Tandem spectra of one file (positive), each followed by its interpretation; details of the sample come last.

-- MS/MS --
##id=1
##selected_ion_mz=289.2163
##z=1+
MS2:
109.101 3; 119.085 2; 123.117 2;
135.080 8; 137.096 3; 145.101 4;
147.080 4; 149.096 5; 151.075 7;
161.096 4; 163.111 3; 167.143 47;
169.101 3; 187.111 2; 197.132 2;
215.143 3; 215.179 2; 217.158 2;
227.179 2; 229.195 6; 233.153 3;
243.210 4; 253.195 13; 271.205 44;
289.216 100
Ion formula C19H29O2+; adduct and structure open. Retention 15.6 min.
Annotated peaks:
  289.216: C19H29O2+ (precursor)
  271.205: C19H27O+ (loss of H2O)
  253.195: C19H25+ (loss of 2 H2O)
  243.210: C18H27+ (loss of CH2O2)
  233.153: C15H21O2+ (loss of C4H8)
  229.195: C17H25+ (loss of C2H4O2)
  227.179: C17H23+ (loss of C2H6O2)
  217.158: C15H21O+ (loss of C4H8O)
  215.179: C16H23+ (loss of C3H6O2)
  215.143: C15H19O+ (loss of C4H10O)
  187.111: C13H15O+
  167.143: C11H19O+
  163.111: C11H15O+
  161.096: C11H13O+
  151.075: C9H11O2+
  149.096: C10H13O+
  147.080: C10H11O+
  145.101: C11H13+
  137.096: C9H13O+
  135.080: C9H11O+
  123.117: C9H15+
  119.085: C9H11+
  109.101: C8H13+

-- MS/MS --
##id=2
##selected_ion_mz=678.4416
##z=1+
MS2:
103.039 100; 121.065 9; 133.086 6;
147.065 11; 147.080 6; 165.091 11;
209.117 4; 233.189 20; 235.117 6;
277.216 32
Ion C34H64NO12+, likely [M+NH4]+ of C34H60O12; structure open. Retention 16.3 min.
Annotated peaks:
  277.216: C18H29O2+
  235.117: C10H19O6+
  233.189: C16H25O+
  209.117: C12H17O3+
  165.091: C10H13O2+
  147.080: C10H11O+
  147.065: C6H11O4+
  133.086: C6H13O3+
  121.065: C8H9O+
  103.039: C4H7O3+
Possible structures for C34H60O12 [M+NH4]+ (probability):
  CC(C)(C)CC(C)(C)c1ccc(OCCOCCOCCOCCOCCOCCOCCOCCOCCOCC(=O)O)cc1 (in silico): 0.14
  CCCCCCCCc1ccc(OCCOCCOCCOCCOCCOCCOCCOCCOCCOCC(=O)O)cc1: 0.14
  other: 0.72

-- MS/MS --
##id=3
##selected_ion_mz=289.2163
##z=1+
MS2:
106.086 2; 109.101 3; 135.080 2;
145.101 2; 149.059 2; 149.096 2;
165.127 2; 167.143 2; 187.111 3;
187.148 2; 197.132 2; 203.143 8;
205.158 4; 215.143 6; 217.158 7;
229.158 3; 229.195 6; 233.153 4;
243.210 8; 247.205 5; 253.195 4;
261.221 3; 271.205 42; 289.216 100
Ion C19H29O2+, likely [M+H]+ of C19H28O2; structure open. Retention 16.9 min.
Annotated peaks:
  289.216: C19H29O2+ (precursor)
  271.205: C19H27O+ (loss of H2O)
  261.221: C18H29O+ (loss of CO)
  253.195: C19H25+ (loss of 2 H2O)
  247.205: C17H27O+ (loss of C2H2O)
  243.210: C18H27+ (loss of CH2O2)
  233.153: C15H21O2+ (loss of C4H8)
  229.195: C17H25+ (loss of C2H4O2)
  229.158: C16H21O+ (loss of C3H8O)
  217.158: C15H21O+ (loss of C4H8O)
  215.143: C15H19O+ (loss of C4H10O)
  205.158: C14H21O+ (loss of C5H8O)
  203.143: C14H19O+ (loss of C5H10O)
  187.148: C14H19+
  187.111: C13H15O+
  167.143: C11H19O+
  165.127: C11H17O+
  149.096: C10H13O+
  149.059: C9H9O2+
  145.101: C11H13+
  135.080: C9H11O+
  109.101: C8H13+
Possible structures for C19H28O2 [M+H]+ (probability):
  CC1=CCCC(=O)C2OC(C1)C1C(C)=CCC(C(C)C)C21: 0.06
  C=CC1(C)CC2=C(C(O)C1)C1CCCC(C)(C)C1CC2=O: 0.04
  other: 0.90

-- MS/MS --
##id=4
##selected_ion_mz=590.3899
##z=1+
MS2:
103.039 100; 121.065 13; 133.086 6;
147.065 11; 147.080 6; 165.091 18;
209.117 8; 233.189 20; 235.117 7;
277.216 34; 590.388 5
Ion C30H56NO10+, likely [M+NH4]+ of C30H52O10; structure open. Likely class: Benzene and substituted derivatives. Retention 16.9 min.
Annotated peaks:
  590.388: C30H56NO10+ (precursor)
  277.216: C18H29O2+
  235.117: C10H19O6+
  233.189: C16H25O+
  209.117: C12H17O3+
  165.091: C10H13O2+
  147.080: C10H11O+
  147.065: C6H11O4+
  133.086: C6H13O3+
  121.065: C8H9O+
  103.039: C4H7O3+
Possible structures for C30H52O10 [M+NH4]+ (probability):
  CC(C)(C)CC(C)(C)c1ccc(OCCOCCOCCOCCOCCOCCOCCOCC(=O)O)cc1 (in silico): 0.20
  CCCCCCCCc1ccc(OCCOCCOCCOCCOCCOCCOCCOCC(=O)O)cc1: 0.08
  other: 0.72

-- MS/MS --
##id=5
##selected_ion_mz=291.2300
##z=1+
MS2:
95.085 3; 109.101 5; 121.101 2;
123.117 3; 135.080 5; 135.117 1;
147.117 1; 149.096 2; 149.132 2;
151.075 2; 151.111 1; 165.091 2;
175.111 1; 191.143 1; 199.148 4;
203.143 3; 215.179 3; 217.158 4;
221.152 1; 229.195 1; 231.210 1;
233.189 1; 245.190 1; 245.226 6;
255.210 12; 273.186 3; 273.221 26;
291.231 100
Ion formula C19H31O2+; adduct and structure open. May be an in-source fragment. Retention 16.9 min.
Annotated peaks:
  291.231: C19H31O2+ (precursor)
  273.221: C19H29O+ (loss of H2O)
  255.210: C19H27+ (loss of 2 H2O)
  245.226: C18H29+ (loss of CH2O2)
  245.190: C17H25O+ (loss of C2H6O)
  233.189: C16H25O+ (loss of C3H6O)
  231.210: C17H27+ (loss of C2H4O2)
  229.195: C17H25+ (loss of C2H6O2)
  221.152: C14H21O2+ (loss of C5H10)
  217.158: C15H21O+ (loss of C4H10O)
  215.179: C16H23+ (loss of C3H8O2)
  203.143: C14H19O+ (loss of C5H12O)
  191.143: C13H19O+
  175.111: C12H15O+
  165.091: C10H13O2+
  151.111: C10H15O+
  151.075: C9H11O2+
  149.132: C11H17+
  149.096: C10H13O+
  147.117: C11H15+
  135.117: C10H15+
  135.080: C9H11O+
  123.117: C9H15+
  121.101: C9H13+
  109.101: C8H13+
  95.085: C7H11+

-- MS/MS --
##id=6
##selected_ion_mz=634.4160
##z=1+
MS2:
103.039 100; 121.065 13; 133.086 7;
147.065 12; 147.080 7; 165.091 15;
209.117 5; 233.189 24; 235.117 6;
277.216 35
Ion C32H60NO11+, likely [M+NH4]+ of C32H56O11; structure open. Retention 16.5 min.
Annotated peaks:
  277.216: C18H29O2+
  235.117: C10H19O6+
  233.189: C16H25O+
  209.117: C12H17O3+
  165.091: C10H13O2+
  147.080: C10H11O+
  147.065: C6H11O4+
  133.086: C6H13O3+
  121.065: C8H9O+
  103.039: C4H7O3+
Possible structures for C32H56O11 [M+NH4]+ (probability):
  CC(C)(C)CC(C)(C)c1ccc(OCCOCCOCCOCCOCCOCCOCCOCCOCC(=O)O)cc1 (in silico): 0.16
  CCCCCCCCc1ccc(OCCOCCOCCOCCOCCOCCOCCOCCOCC(=O)O)cc1: 0.07
  CCCCCCCCc1ccccc1OCCOCCOCCOCCOCCOCCOCCOCCOCC(=O)O: 0.04
  other: 0.73

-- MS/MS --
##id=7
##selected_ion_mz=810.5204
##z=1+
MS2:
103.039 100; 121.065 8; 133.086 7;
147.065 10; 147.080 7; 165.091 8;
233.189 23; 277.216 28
Ion C40H76NO15+, likely [M+NH4]+ of C40H72O15; structure open. Likely class: Benzene and substituted derivatives. Retention 15.5 min.
Annotated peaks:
  277.216: C18H29O2+
  233.189: C16H25O+
  165.091: C10H13O2+
  147.080: C10H11O+
  147.065: C6H11O4+
  133.086: C6H13O3+
  121.065: C8H9O+
  103.039: C4H7O3+
Possible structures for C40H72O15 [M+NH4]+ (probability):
  CCCCCCCCc1ccc(OCCOCCOCCOCCOCCOCCOCCOCCOCCOCCOCCOCCOCC(=O)O)cc1: 0.25
  CC(C)(C)CC(C)(C)c1ccc(OCCOCCOCCOCCOCCOCCOCCOCCOCCOCCOCCOCCOCC(=O)O)cc1 (in silico): 0.13
  other: 0.62

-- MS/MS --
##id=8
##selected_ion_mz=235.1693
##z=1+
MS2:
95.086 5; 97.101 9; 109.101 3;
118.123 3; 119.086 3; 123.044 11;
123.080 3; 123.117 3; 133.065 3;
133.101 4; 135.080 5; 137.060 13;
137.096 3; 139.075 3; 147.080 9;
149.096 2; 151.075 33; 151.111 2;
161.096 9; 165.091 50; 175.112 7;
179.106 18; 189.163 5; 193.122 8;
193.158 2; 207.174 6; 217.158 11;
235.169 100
Ion C15H23O2+, likely [M+H]+ of C15H22O2; structure open. Likely class: Organooxygen compounds. Retention 16.7 min.
Annotated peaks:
  235.169: C15H23O2+ (precursor)
  217.158: C15H21O+ (loss of H2O)
  207.174: C14H23O+ (loss of CO)
  193.158: C13H21O+ (loss of C2H2O)
  193.122: C12H17O2+ (loss of C3H6)
  189.163: C14H21+ (loss of CH2O2)
  179.106: C11H15O2+ (loss of C4H8)
  175.112: C12H15O+ (loss of C3H8O)
  165.091: C10H13O2+ (loss of C5H10)
  161.096: C11H13O+ (loss of C4H10O)
  151.111: C10H15O+ (loss of C5H8O)
  151.075: C9H11O2+ (loss of C6H12)
  149.096: C10H13O+ (loss of C5H10O)
  147.080: C10H11O+ (loss of C5H12O)
  139.075: C8H11O2+ (loss of C7H12)
  137.096: C9H13O+ (loss of C6H10O)
  137.060: C8H9O2+ (loss of C7H14)
  135.080: C9H11O+
  133.101: C10H13+
  133.065: C9H9O+
  123.117: C9H15+
  123.080: C8H11O+
  123.044: C7H7O2+
  119.086: C9H11+
  109.101: C8H13+
  97.101: C7H13+
  95.086: C7H11+

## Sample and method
Organism: Homo sapiens
Acquired on: LTQ Orbitrap Velos
Study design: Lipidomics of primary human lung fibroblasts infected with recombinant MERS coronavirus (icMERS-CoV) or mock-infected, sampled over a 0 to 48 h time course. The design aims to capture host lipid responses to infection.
Treatment: icMERS-CoV infection
Method: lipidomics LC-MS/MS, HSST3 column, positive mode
Material: primary lung fibroblasts
Time: 24 h
Project: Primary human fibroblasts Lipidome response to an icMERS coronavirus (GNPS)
